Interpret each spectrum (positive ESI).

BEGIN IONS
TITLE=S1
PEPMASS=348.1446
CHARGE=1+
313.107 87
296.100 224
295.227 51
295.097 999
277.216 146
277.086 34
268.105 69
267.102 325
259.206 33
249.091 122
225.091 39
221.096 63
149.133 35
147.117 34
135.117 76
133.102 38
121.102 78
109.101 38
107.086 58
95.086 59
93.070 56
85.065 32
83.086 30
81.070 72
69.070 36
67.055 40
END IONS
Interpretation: Ion C18H22NO6+, likely [M+NH4]+ of C18H18O6; structure open. (p = 0.97). Retention time: 2.9 min.
Ranked candidates for C18H18O6 [M+NH4]+: 0.21 O=C(O)CCc1ccc(O)c(-c2cc(CCC(=O)O)ccc2O)c1 | 0.05 2,2-bis(3-hydroxyphenyl)hexanedioic acid, O=C(O)CCCC(C(=O)O)(c1cccc(O)c1)c1cccc(O)c1 | 0.74 not listed

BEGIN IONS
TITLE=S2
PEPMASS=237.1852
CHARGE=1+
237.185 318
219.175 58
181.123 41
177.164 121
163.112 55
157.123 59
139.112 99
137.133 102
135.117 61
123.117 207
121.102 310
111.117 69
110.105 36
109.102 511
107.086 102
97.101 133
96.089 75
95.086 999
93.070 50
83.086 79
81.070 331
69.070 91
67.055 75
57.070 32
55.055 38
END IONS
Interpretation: Ion C15H25O2+, likely [M+H]+ of C15H24O2; structure open. (p = 0.87). Retention time: 2.9 min.

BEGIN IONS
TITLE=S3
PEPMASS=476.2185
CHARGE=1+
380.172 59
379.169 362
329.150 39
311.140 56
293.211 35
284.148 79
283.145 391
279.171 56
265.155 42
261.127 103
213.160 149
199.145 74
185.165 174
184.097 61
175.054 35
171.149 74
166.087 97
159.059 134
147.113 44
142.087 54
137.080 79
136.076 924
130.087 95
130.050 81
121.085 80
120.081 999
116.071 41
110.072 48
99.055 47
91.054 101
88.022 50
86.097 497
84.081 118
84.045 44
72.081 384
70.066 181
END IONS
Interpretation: Ion C27H30N3O5+, likely [M+H]+ of C27H29N3O5; structure open. (p = 0.98). Retention time: 2.9 min.
Ranked candidates for C27H29N3O5 [M+H]+: 0.47 Phe-Tyr-Phe, NC(Cc1ccccc1)C(=O)NC(Cc1ccc(O)cc1)C(=O)NC(Cc1ccccc1)C(=O)O | 0.10 Phe-Phe-Tyr, NC(Cc1ccccc1)C(=O)NC(Cc1ccccc1)C(=O)NC(Cc1ccc(O)cc1)C(=O)O | 0.09 Tyr-Phe-Phe, NC(Cc1ccc(O)cc1)C(=O)NC(Cc1ccccc1)C(=O)NC(Cc1ccccc1)C(=O)O | 0.34 not listed

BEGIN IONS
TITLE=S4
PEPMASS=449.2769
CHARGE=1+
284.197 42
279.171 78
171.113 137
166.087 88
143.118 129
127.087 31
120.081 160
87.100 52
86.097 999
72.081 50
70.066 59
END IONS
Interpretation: Ion C23H37N4O5+, likely [M+H]+ of C23H36N4O5; structure open. Class: Polypeptides. (p = 0.99). Retention time: 2.9 min.

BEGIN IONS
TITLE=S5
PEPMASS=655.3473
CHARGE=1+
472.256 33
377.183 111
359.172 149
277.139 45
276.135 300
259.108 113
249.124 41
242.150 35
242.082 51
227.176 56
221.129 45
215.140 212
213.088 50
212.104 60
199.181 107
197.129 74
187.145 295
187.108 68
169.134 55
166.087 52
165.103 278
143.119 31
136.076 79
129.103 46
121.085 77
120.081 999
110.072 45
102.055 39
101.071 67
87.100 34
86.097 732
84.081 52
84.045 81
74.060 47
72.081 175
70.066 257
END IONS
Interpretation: Ion C33H47N6O8+, likely [M+H]+ of C33H46N6O8; structure open. Class: Carboxylic acids and derivatives. (p = 0.93). Retention time: 2.9 min.

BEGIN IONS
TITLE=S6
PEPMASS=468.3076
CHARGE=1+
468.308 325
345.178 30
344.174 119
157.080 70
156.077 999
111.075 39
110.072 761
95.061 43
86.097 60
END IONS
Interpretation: Ion C24H42N3O6+, likely [M+H]+ of C24H41N3O6; structure open. Class: Carboxylic acids and derivatives. (p = 0.94). Retention time: 3.0 min.

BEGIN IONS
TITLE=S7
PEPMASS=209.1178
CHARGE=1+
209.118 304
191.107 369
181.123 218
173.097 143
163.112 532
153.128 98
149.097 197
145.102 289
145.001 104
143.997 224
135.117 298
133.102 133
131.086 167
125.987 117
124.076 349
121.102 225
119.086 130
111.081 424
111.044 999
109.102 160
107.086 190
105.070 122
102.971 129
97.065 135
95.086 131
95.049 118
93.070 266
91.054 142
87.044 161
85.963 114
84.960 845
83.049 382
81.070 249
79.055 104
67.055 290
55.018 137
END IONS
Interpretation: Ion formula C12H17O3+; adduct and structure open. Possibly formed in the source. (p = 1.00). Retention time: 3.0 min.

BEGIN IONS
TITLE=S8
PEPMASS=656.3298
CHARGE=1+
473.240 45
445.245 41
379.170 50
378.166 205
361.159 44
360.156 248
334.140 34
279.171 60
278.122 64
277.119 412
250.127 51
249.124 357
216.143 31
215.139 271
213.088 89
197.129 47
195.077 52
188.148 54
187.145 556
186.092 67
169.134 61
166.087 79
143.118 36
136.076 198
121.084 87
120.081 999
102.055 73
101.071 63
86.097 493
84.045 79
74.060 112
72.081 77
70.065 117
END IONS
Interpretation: Ion C33H46N5O9+, likely [M+H]+ of C33H45N5O9; structure open. Class: Carboxylic acids and derivatives. (p = 1.00). Retention time: 3.0 min.
Ranked candidates for C33H45N5O9 [M+H]+: 0.07 CCC(C)C(NC(=O)C(NC(=O)C(CCC(=O)O)NC(=O)C(N)Cc1ccccc1)C(C)O)C(=O)NC(Cc1ccccc1)C(=O)O (in silico) | 0.06 CC(C)CC(NC(=O)C(NC(=O)C(CCC(=O)O)NC(=O)C(N)Cc1ccccc1)C(C)O)C(=O)NC(Cc1ccccc1)C(=O)O (in silico) | 0.87 not listed

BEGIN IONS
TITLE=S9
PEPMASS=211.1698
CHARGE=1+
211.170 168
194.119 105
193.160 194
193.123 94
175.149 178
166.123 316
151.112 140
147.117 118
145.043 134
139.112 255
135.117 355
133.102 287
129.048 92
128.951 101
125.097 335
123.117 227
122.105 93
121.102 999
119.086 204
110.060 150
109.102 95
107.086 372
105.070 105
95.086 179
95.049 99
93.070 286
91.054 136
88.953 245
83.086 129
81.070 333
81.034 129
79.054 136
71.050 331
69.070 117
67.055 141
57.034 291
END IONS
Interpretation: Ion formula C13H23O2+; adduct and structure open. (p = 1.00). Retention time: 3.0 min.

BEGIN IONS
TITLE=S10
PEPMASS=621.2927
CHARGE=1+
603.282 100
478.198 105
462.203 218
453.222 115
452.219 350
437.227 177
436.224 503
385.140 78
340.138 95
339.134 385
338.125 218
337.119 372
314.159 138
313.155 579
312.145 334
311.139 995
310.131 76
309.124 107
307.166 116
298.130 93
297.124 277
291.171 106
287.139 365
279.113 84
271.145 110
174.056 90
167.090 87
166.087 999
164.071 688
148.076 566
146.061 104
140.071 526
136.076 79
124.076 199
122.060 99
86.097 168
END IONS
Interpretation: Ion C33H41N4O8+, likely [M+H]+ of C33H40N4O8; structure open. Class: Tetrapyrroles and derivatives. (p = 0.98). Retention time: 3.1 min.

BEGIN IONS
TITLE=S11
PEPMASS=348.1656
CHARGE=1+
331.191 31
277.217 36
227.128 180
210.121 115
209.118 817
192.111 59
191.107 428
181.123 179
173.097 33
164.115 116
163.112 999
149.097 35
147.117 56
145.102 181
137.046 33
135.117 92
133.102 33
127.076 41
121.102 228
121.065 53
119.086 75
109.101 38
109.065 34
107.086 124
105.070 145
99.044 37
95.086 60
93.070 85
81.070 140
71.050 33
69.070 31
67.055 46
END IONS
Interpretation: Ion C15H26NO8+, likely [M+NH4]+ of C15H22O8; structure open. (p = 0.95). Retention time: 3.1 min.

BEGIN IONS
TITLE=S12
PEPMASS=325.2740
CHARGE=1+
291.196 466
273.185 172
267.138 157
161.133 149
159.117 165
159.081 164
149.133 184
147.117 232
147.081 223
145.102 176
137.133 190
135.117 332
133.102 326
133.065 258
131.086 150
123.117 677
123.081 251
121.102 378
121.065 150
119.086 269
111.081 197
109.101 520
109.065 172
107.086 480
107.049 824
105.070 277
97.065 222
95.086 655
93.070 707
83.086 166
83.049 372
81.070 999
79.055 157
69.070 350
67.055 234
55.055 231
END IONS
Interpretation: Ion formula C20H37O3+; adduct and structure open. (p = 1.00). Retention time: 3.1 min.

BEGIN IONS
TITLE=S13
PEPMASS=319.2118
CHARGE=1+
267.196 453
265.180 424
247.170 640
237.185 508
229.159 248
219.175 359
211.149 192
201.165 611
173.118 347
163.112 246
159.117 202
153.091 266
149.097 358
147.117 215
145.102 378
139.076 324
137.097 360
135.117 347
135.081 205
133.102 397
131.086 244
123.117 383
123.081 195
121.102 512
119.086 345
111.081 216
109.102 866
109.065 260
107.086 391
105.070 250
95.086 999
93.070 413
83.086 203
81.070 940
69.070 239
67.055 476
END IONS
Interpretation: Ion C16H31O6+, likely [M+H]+ of C16H30O6; structure open. Class: Fatty Acyls. (p = 0.99). Retention time: 3.1 min.
Ranked candidates for C16H30O6 [M+H]+: 0.23 7,8-dihydroxyhexadecanedioic acid, O=C(O)CCCCCCCC(O)C(O)CCCCCC(=O)O | 0.77 not listed

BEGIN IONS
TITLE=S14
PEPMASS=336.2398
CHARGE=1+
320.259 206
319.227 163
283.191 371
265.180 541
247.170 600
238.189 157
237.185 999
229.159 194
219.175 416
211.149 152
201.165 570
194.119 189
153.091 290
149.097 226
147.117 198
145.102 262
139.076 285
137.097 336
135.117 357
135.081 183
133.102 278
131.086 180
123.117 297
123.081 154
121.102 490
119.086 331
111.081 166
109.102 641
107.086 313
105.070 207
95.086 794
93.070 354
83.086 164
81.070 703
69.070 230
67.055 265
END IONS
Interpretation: Ion C16H34NO6+, likely [M+NH4]+ of C16H30O6; structure open. Class: Fatty Acyls. (p = 0.92). Retention time: 3.1 min.
Ranked candidates for C16H30O6 [M+NH4]+: 0.14 7,8-dihydroxyhexadecanedioic acid, O=C(O)CCCCCCCC(O)C(O)CCCCCC(=O)O | 0.86 not listed

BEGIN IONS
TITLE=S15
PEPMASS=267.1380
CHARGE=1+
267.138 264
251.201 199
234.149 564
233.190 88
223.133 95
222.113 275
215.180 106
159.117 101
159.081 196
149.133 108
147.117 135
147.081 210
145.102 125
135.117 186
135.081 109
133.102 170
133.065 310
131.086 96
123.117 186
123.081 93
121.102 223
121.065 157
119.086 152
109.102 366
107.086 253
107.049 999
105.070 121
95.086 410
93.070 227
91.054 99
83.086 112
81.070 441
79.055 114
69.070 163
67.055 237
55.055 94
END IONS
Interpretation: Ion formula C18H19O2+; adduct and structure open. Another ion of the same compound would help confirm this. (p = 0.92). Retention time: 3.2 min.

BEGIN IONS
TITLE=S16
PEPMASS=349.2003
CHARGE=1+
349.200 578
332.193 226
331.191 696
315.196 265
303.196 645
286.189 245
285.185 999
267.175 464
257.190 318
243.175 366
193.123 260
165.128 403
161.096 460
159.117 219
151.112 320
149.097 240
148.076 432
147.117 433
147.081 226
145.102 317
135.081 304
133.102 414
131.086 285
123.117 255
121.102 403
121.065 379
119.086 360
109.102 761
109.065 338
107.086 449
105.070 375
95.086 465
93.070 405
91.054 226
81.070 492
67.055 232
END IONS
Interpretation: Ion formula C20H29O5+; adduct and structure open. (p = 1.00). Retention time: 3.3 min.

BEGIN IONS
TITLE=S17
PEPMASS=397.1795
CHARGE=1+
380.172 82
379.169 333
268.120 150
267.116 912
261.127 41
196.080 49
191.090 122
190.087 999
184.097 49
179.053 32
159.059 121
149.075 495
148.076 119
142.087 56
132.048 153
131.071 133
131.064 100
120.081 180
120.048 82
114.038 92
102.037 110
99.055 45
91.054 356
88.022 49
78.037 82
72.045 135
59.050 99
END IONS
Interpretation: Ion C19H29N2O5S+, likely [M+H]+ of C19H28N2O5S; structure open. (p = 0.99). Retention time: 3.3 min.
Ranked candidates for C19H28N2O5S [M+H]+: 0.21 CC(C)(CO)C(O)C(=O)NCCC(=O)NCCSC(=O)Cc1ccccc1 (in silico) | 0.79 not listed

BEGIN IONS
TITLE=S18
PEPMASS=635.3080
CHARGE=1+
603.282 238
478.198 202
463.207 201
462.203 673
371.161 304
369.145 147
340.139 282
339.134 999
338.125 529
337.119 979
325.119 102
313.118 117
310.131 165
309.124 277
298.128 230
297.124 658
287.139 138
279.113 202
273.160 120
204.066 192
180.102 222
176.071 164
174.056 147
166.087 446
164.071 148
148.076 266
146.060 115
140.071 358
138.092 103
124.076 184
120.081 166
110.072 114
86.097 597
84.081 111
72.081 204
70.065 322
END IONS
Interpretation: Ion C34H43N4O8+, likely [M+H]+ of C34H42N4O8; structure open. Class: Tetrapyrroles and derivatives. (p = 0.91). Retention time: 3.3 min.
Ranked candidates for C34H42N4O8 [M+H]+: 0.12 CCC1=C(C)C(Cc2[nH]c(C3c4[nH]c(CC5NC(=O)C(C)=C5CCO)c(C)c4C(=O)C3C(=O)OC)c(CCC(=O)O)c2C)NC1=O (in silico) | 0.88 not listed

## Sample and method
Species: Mus musculus
Acquired on: Q-Exactive
Genotype: Apoe knockout
Material: feces
Title: ApoEKO IHC mousegut
